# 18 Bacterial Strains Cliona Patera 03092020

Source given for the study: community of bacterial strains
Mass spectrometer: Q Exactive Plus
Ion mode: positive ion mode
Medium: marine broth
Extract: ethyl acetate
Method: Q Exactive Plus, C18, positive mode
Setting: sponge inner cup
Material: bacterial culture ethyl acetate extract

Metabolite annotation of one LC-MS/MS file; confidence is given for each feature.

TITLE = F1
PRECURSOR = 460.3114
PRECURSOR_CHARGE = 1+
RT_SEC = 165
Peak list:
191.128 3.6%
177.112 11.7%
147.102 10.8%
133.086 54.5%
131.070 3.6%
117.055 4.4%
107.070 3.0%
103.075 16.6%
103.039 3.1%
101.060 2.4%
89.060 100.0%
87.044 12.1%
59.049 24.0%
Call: Likely formula C20H42O10 ([M+NH4]+, ion C20H46NO10+). Likely class: Organooxygen compounds.
Candidates for C20H42O10 [M+NH4]+, with the chance of each: 9% CC(O)COC(C)COCCOCCOCCOCCOCCOCCOCCO (in silico) | 6% CC(CO)OCC(C)OCCOCCOCCOCCOCCOCCOCCO (in silico) | 85% other
Peaks: m/z 59.049 C3H7O+ | m/z 87.044 C4H7O2+ | m/z 89.060 C4H9O2+ | m/z 103.075 C5H11O2+ | m/z 117.055 C5H9O3+ | m/z 133.086 C6H13O3+ | m/z 147.102 C7H15O3+ | m/z 177.112 C8H17O4+

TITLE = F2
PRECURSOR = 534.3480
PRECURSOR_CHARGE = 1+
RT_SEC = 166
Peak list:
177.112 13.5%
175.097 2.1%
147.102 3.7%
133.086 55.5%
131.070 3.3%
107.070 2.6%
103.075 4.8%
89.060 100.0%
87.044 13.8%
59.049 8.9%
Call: Likely formula C23H48O12 ([M+NH4]+, ion C23H52NO12+).
Candidates for C23H48O12 [M+NH4]+, with the chance of each: 30% CC(O)COCCOCCOCCOCCOCCOCCOCCOCCOCCOCCO | 28% COCCOCCOCCOCCOCCOCCOCCOCCOCCOCCOCCO | 12% OCCCOCCOCCOCCOCCOCCOCCOCCOCCOCCOCCO | 3% CC(CO)OCCOCCOCCOCCOCCOCCOCCOCCOCCOCCO (in silico) | 27% other
Peaks: m/z 59.049 C3H7O+ | m/z 87.044 C4H7O2+ | m/z 89.060 C4H9O2+ | m/z 103.075 C5H11O2+ | m/z 133.086 C6H13O3+ | m/z 177.112 C8H17O4+

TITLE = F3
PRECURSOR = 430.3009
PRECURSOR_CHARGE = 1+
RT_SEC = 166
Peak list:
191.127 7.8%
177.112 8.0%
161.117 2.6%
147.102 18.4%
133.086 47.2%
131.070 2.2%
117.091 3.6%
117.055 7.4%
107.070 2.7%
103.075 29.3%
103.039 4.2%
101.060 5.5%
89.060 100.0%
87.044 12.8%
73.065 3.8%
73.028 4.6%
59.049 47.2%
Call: Likely formula C19H40O9 ([M+NH4]+, ion C19H44NO9+).
Peaks: m/z 59.049 C3H7O+ | m/z 73.028 C3H5O2+ | m/z 87.044 C4H7O2+ | m/z 89.060 C4H9O2+ | m/z 101.060 C5H9O2+ | m/z 103.039 C4H7O3+ | m/z 103.075 C5H11O2+ | m/z 117.055 C5H9O3+ | m/z 133.086 C6H13O3+ | m/z 147.102 C7H15O3+ | m/z 177.112 C8H17O4+ | m/z 191.127 C9H19O4+

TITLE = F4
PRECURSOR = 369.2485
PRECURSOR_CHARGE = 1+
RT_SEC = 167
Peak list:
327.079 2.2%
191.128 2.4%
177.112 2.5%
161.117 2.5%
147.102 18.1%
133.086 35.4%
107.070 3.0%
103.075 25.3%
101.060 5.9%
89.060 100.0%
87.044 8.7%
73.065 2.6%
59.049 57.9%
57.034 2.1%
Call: Likely formula C17H36O8 ([M+H]+, ion C17H37O8+). Likely class: Organooxygen compounds.
Peaks: m/z 59.049 C3H7O+ | m/z 87.044 C4H7O2+ | m/z 89.060 C4H9O2+ | m/z 101.060 C5H9O2+ | m/z 103.075 C5H11O2+ | m/z 133.086 C6H13O3+ | m/z 147.102 C7H15O3+

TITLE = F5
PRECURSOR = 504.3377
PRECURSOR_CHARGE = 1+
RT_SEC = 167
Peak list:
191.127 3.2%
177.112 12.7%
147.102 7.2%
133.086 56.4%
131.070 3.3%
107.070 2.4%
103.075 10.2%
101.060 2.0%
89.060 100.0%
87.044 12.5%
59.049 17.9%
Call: Likely formula C22H46O11 ([M+NH4]+, ion C22H50NO11+). Likely class: Organooxygen compounds.
Candidates for C22H46O11 [M+NH4]+, with the chance of each: 8% CC(O)COC(C)COCCOCCOCCOCCOCCOCCOCCOCCO (in silico) | 8% COCCOCCOCCOCCOCCOCCOCCOCCOCCOCCOC | 3% COCCOCCOCCOCCOCCOCCOCCOCCOCCOCCCO | 81% other
Peaks: m/z 59.049 C3H7O+ | m/z 87.044 C4H7O2+ | m/z 89.060 C4H9O2+ | m/z 103.075 C5H11O2+ | m/z 133.086 C6H13O3+ | m/z 147.102 C7H15O3+ | m/z 177.112 C8H17O4+

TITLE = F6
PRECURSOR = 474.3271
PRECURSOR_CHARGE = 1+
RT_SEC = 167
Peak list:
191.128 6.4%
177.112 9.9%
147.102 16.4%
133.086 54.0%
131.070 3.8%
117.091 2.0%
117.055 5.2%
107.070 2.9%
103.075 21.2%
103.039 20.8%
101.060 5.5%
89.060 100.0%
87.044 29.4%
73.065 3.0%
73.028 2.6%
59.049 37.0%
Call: Likely formula C21H44O10 ([M+NH4]+, ion C21H48NO10+). Likely class: Organooxygen compounds.
Candidates for C21H44O10 [M+NH4]+, with the chance of each: 12% CCOCCOCCOCCOCCOCCOCCOCCOCCOCCOC | 88% other
Peaks: m/z 59.049 C3H7O+ | m/z 87.044 C4H7O2+ | m/z 89.060 C4H9O2+ | m/z 101.060 C5H9O2+ | m/z 103.039 C4H7O3+ | m/z 103.075 C5H11O2+ | m/z 117.055 C5H9O3+ | m/z 133.086 C6H13O3+ | m/z 147.102 C7H15O3+ | m/z 177.112 C8H17O4+ | m/z 191.128 C9H19O4+

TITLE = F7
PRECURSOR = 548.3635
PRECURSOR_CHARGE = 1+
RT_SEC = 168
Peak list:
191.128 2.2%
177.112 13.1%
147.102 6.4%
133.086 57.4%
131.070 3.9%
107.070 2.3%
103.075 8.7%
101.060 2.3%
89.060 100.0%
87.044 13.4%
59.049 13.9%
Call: Likely formula C24H50O12 ([M+NH4]+, ion C24H54NO12+).
Candidates for C24H50O12 [M+NH4]+, with the chance of each: 13% CCOCCOCCOCCOCCOCCOCCOCCOCCOCCOCCOCCO (in silico) | 87% other
Peaks: m/z 59.049 C3H7O+ | m/z 87.044 C4H7O2+ | m/z 89.060 C4H9O2+ | m/z 103.075 C5H11O2+ | m/z 133.086 C6H13O3+ | m/z 147.102 C7H15O3+ | m/z 177.112 C8H17O4+

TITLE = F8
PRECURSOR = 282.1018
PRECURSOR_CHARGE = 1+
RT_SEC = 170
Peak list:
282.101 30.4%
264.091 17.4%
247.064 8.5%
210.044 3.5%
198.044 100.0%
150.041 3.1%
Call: Tentative composition C11H16N5O2S+.
Peaks: m/z 198.044 C6H8N5OS+ loss of C5H8O | m/z 247.064 C11H11N4OS+ loss of H2O + NH3 | m/z 264.091 C11H14N5OS+ loss of H2O | m/z 282.101 C11H16N5O2S+ precursor

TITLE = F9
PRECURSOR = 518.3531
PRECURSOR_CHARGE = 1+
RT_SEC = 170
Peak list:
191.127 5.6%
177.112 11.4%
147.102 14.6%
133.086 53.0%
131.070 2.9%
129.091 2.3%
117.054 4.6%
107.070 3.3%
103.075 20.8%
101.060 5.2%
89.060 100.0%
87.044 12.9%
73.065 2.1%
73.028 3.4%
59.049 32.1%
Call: Likely formula C23H48O11 ([M+NH4]+, ion C23H52NO11+).
Peaks: m/z 59.049 C3H7O+ | m/z 87.044 C4H7O2+ | m/z 89.060 C4H9O2+ | m/z 101.060 C5H9O2+ | m/z 103.075 C5H11O2+ | m/z 117.054 C5H9O3+ | m/z 133.086 C6H13O3+ | m/z 147.102 C7H15O3+ | m/z 177.112 C8H17O4+ | m/z 191.127 C9H19O4+

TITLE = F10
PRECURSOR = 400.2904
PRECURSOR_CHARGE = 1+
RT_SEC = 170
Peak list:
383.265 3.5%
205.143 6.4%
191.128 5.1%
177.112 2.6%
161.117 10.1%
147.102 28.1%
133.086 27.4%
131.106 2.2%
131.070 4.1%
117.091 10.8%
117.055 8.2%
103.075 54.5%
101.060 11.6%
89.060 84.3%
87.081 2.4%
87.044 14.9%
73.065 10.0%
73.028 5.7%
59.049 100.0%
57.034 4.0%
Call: Likely formula C18H38O8 ([M+NH4]+, ion C18H42NO8+).
Peaks: m/z 59.049 C3H7O+ | m/z 73.028 C3H5O2+ | m/z 73.065 C4H9O+ | m/z 87.044 C4H7O2+ | m/z 89.060 C4H9O2+ | m/z 101.060 C5H9O2+ | m/z 103.075 C5H11O2+ | m/z 117.055 C5H9O3+ | m/z 117.091 C6H13O2+ | m/z 131.070 C6H11O3+ | m/z 133.086 C6H13O3+ | m/z 147.102 C7H15O3+ | m/z 161.117 C8H17O3+ | m/z 191.128 C9H19O4+ | m/z 205.143 C10H21O4+

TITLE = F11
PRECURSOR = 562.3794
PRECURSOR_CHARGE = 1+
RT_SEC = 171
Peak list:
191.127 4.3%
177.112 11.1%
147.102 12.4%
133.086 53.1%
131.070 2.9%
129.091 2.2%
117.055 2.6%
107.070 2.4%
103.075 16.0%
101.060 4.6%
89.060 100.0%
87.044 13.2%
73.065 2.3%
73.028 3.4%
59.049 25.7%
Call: Likely formula C25H52O12 ([M+NH4]+, ion C25H56NO12+).
Candidates for C25H52O12 [M+NH4]+, with the chance of each: 6% CC(C)OCCOCCOCCOCCOCCOCCOCCOCCOCCOCCOCCO | 5% CCOCCOCCOCCOCCOCCOCCOCCOCCOCCOCCOCCOC | 4% CC(COCCOCCOCCOCCOCCO)OCC(C)OCC(C)OCCOCCOCCO (in silico) | 85% other
Peaks: m/z 59.049 C3H7O+ | m/z 87.044 C4H7O2+ | m/z 89.060 C4H9O2+ | m/z 101.060 C5H9O2+ | m/z 103.075 C5H11O2+ | m/z 133.086 C6H13O3+ | m/z 147.102 C7H15O3+ | m/z 177.112 C8H17O4+ | m/z 191.127 C9H19O4+

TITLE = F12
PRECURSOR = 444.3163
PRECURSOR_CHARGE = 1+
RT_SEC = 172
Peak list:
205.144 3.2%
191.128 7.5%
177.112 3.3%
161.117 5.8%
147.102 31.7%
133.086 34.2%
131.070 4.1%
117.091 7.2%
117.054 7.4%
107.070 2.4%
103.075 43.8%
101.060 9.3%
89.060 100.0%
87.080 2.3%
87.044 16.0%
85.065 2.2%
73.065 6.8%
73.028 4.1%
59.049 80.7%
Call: Likely formula C20H42O9 ([M+NH4]+, ion C20H46NO9+). Likely class: Organooxygen compounds.
Peaks: m/z 59.049 C3H7O+ | m/z 73.028 C3H5O2+ | m/z 73.065 C4H9O+ | m/z 87.044 C4H7O2+ | m/z 89.060 C4H9O2+ | m/z 101.060 C5H9O2+ | m/z 103.075 C5H11O2+ | m/z 117.054 C5H9O3+ | m/z 117.091 C6H13O2+ | m/z 131.070 C6H11O3+ | m/z 133.086 C6H13O3+ | m/z 147.102 C7H15O3+ | m/z 161.117 C8H17O3+ | m/z 191.128 C9H19O4+

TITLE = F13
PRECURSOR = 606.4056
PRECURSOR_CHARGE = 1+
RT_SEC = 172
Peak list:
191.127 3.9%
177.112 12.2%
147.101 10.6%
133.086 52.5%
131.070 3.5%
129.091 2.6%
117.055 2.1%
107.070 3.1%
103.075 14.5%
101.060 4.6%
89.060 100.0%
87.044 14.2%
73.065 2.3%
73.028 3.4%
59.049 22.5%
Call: Likely formula C27H56O13 ([M+NH4]+, ion C27H60NO13+).
Peaks: m/z 59.049 C3H7O+ | m/z 87.044 C4H7O2+ | m/z 89.060 C4H9O2+ | m/z 101.060 C5H9O2+ | m/z 103.075 C5H11O2+ | m/z 133.086 C6H13O3+ | m/z 147.101 C7H15O3+ | m/z 177.112 C8H17O4+

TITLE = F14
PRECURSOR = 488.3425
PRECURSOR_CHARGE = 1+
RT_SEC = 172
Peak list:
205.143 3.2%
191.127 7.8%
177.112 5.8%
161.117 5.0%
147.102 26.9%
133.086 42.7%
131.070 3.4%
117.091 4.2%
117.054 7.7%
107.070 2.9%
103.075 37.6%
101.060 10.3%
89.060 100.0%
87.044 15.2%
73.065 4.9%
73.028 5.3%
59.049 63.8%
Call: Likely formula C22H46O10 ([M+NH4]+, ion C22H50NO10+).
Candidates for C22H46O10 [M+NH4]+, with the chance of each: 28% CCCOCCOCCOCCOCCOCCOCCOCCOCCOCCOC | 11% COCCOCCOCCOCCOCCOCCOCCOCCOCCOC(C)C | 61% other
Peaks: m/z 59.049 C3H7O+ | m/z 73.028 C3H5O2+ | m/z 73.065 C4H9O+ | m/z 87.044 C4H7O2+ | m/z 89.060 C4H9O2+ | m/z 101.060 C5H9O2+ | m/z 103.075 C5H11O2+ | m/z 117.054 C5H9O3+ | m/z 117.091 C6H13O2+ | m/z 133.086 C6H13O3+ | m/z 147.102 C7H15O3+ | m/z 161.117 C8H17O3+ | m/z 177.112 C8H17O4+ | m/z 191.127 C9H19O4+

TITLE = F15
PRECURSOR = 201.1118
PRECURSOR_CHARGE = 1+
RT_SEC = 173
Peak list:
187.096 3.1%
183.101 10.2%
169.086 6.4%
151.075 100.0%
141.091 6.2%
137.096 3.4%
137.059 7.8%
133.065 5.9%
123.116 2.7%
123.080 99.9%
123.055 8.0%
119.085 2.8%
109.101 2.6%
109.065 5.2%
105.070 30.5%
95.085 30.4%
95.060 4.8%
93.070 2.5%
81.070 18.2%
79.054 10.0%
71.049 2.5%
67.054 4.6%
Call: Likely formula C10H16O4 ([M+H]+, ion C10H17O4+).
Candidates for C10H16O4 [M+H]+, with the chance of each: 13% COC(=O)C1C(CC=O)CC(O)C1C | 5% COC(=O)C1CC2CCC1C(O)C2O | 4% 2-(4-methoxycarbonylcyclohexyl)acetic acid, COC(=O)C1CCC(CC(=O)O)CC1 | 3% methyl 5-(5-oxooxolan-2-yl)pentanoate, COC(=O)CCCCC1CCC(=O)O1 | 75% other
Peaks: m/z 67.054 C5H7+ | m/z 79.054 C6H7+ | m/z 81.070 C6H9+ | m/z 95.085 C7H11+ | m/z 105.070 C8H9+ loss of C2H8O4 | m/z 109.065 C7H9O+ loss of C3H8O3 | m/z 123.080 C8H11O+ loss of C2H6O3 | m/z 133.065 C9H9O+ loss of CH8O3 | m/z 137.059 C8H9O2+ loss of C2H8O2 | m/z 141.091 C8H13O2+ loss of C2H4O2 | m/z 151.075 C9H11O2+ loss of CH6O2 | m/z 169.086 C9H13O3+ loss of CH4O | m/z 183.101 C10H15O3+ loss of H2O

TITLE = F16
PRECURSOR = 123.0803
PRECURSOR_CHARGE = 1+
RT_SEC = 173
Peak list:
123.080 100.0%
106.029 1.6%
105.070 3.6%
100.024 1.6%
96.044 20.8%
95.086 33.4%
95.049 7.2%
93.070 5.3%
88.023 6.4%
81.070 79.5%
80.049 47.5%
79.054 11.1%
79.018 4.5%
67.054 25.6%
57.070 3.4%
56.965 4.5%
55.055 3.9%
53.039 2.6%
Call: Likely formula C8H10O ([M+H]+, ion C8H11O+).
Candidates for C8H10O [M+H]+, with the chance of each: 6% 3,4-Xylenol, Cc1ccc(O)cc1C | 4% 2-Methylbenzyl alcohol, Cc1ccccc1CO | 4% 2,4-dimethylphenol, Cc1ccc(O)c(C)c1 | 4% 4-Ethylphenol, CCc1ccc(O)cc1 | 4% 2,6-Xylenol, Cc1cccc(C)c1O | 78% other
Peaks: m/z 55.055 C4H7+ loss of C4H4O | m/z 57.070 C4H9+ loss of C4H2O | m/z 67.054 C5H7+ loss of C3H4O | m/z 79.018 C5H3O+ loss of C3H8 | m/z 79.054 C6H7+ loss of C2H4O | m/z 81.070 C6H9+ loss of C2H2O | m/z 93.070 C7H9+ loss of CH2O | m/z 95.049 C6H7O+ loss of C2H4 | m/z 95.086 C7H11+ loss of CO | m/z 105.070 C8H9+ loss of H2O | m/z 123.080 C8H11O+ precursor

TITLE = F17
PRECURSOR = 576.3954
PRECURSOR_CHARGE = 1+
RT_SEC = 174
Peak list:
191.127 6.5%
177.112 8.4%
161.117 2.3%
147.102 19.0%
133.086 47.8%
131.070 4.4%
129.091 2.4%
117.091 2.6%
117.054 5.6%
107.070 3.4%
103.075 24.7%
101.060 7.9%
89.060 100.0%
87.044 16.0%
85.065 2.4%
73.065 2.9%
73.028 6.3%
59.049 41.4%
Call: Likely formula C26H54O12 ([M+NH4]+, ion C26H58NO12+).
Candidates for C26H54O12 [M+NH4]+, with the chance of each: 21% COCCOCCOCCOCCOCCOCCOCCOCCOCCOCCOCCOC(C)C | 9% CCCOCCOCCOCCOCCOCCOCCOCCOCCOCCOCCOCCOC | 4% CCCOCCOCCOCCOCC(COCCOCCOCCOC)OCCOCCOCCOC | 66% other
Peaks: m/z 59.049 C3H7O+ | m/z 73.028 C3H5O2+ | m/z 87.044 C4H7O2+ | m/z 89.060 C4H9O2+ | m/z 101.060 C5H9O2+ | m/z 103.075 C5H11O2+ | m/z 117.054 C5H9O3+ | m/z 131.070 C6H11O3+ | m/z 133.086 C6H13O3+ | m/z 147.102 C7H15O3+ | m/z 177.112 C8H17O4+ | m/z 191.127 C9H19O4+

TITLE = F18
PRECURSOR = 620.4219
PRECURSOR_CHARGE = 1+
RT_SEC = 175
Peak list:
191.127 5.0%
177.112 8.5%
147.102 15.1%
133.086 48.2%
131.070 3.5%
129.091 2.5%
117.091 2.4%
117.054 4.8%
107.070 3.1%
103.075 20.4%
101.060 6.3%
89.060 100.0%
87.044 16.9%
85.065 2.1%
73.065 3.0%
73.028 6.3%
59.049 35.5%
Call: Likely formula C28H58O13 ([M+NH4]+, ion C28H62NO13+). Likely class: Organooxygen compounds.
Peaks: m/z 59.049 C3H7O+ | m/z 73.028 C3H5O2+ | m/z 87.044 C4H7O2+ | m/z 89.060 C4H9O2+ | m/z 101.060 C5H9O2+ | m/z 103.075 C5H11O2+ | m/z 117.054 C5H9O3+ | m/z 133.086 C6H13O3+ | m/z 147.102 C7H15O3+ | m/z 177.112 C8H17O4+ | m/z 191.127 C9H19O4+

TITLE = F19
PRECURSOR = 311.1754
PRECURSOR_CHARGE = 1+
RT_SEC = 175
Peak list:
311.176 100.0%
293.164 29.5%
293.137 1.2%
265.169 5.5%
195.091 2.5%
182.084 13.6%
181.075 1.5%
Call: Likely formula C19H22N2O2 ([M+H]+, ion C19H23N2O2+).
Candidates for C19H22N2O2 [M+H]+, with the chance of each: 17% O=C(O)CCCCCCCc1nccc2c1[nH]c1ccccc12 (in silico) | 12% 9-cyclopenta[f]indazol-3-ylnonanoic acid, O=C(O)CCCCCCCCC1=NN=c2cc3c(cc21)=CC=C3 | 71% other
Peaks: m/z 182.084 C12H10N2+• | m/z 265.169 C18H21N2+ loss of CH2O2 | m/z 293.164 C19H21N2O+ loss of H2O | m/z 311.176 C19H23N2O2+ precursor

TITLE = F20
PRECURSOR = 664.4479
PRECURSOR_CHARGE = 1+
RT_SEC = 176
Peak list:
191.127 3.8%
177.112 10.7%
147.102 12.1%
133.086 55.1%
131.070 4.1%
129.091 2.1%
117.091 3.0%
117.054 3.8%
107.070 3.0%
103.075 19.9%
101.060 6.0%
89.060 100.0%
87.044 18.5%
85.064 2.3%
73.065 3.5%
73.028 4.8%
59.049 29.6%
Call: Likely formula C30H62O14 ([M+NH4]+, ion C30H66NO14+).
Peaks: m/z 59.049 C3H7O+ | m/z 73.028 C3H5O2+ | m/z 87.044 C4H7O2+ | m/z 89.060 C4H9O2+ | m/z 101.060 C5H9O2+ | m/z 103.075 C5H11O2+ | m/z 131.070 C6H11O3+ | m/z 133.086 C6H13O3+ | m/z 147.102 C7H15O3+ | m/z 177.112 C8H17O4+
